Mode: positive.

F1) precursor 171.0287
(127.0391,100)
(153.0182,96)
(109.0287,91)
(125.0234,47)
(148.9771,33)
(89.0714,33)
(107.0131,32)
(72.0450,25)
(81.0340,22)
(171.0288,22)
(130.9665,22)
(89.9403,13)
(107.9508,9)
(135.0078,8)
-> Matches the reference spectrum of Gallic acid. Formula C7H6O5, ion [M+H]+, structure O=C(O)c1cc(O)c(O)c(O)c1. Belongs to Benzenoids / Benzene and substituted derivatives. Retention 2.2 min.
Fragment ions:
  81.0340 C5H5O+ (loss of C2H2O4)
  109.0287 C6H5O2+ (loss of CH2O3)
  125.0234 C6H5O3+ (loss of CH2O2)
  127.0391 C6H7O3+ (loss of CO2)
  153.0182 C7H5O4+ (loss of H2O)
  171.0288 precursor

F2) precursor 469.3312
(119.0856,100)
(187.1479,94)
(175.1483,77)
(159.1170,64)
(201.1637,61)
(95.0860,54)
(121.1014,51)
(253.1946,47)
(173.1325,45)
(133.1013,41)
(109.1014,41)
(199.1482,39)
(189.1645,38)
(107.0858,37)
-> Unknown. Retention 4.7 min.

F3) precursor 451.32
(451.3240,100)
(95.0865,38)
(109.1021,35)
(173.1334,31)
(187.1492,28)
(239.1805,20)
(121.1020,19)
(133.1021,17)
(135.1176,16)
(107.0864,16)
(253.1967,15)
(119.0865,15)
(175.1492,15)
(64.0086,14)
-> Ion C30H43O3+; neutral C30H42O3, RDBE 10; structure open. Retention 6.7 min.
Fragment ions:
  95.0865 C7H11+
  107.0864 C8H11+
  109.1021 C8H13+
  119.0865 C9H11+
  173.1334 C13H17+
  175.1492 C13H19+
  187.1492 C14H19+
  239.1805 C18H23+
  253.1967 C19H25+
  451.3240 precursor

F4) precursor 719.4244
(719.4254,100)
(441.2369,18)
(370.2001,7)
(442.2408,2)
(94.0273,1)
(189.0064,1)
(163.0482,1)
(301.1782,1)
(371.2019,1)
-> Unknown. Retention 7.3 min.

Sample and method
Source: Euphorbiaceae
MS platform: Q-Exactive Plus
Preparation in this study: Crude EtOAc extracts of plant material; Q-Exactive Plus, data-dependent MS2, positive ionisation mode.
Method: Q-Exactive Plus, ddMS2, positive mode
Setting: New Caledonia
Extract: ethyl acetate
Material: plant crude extract
Project: New Caledonian Euphorbiaceae part1
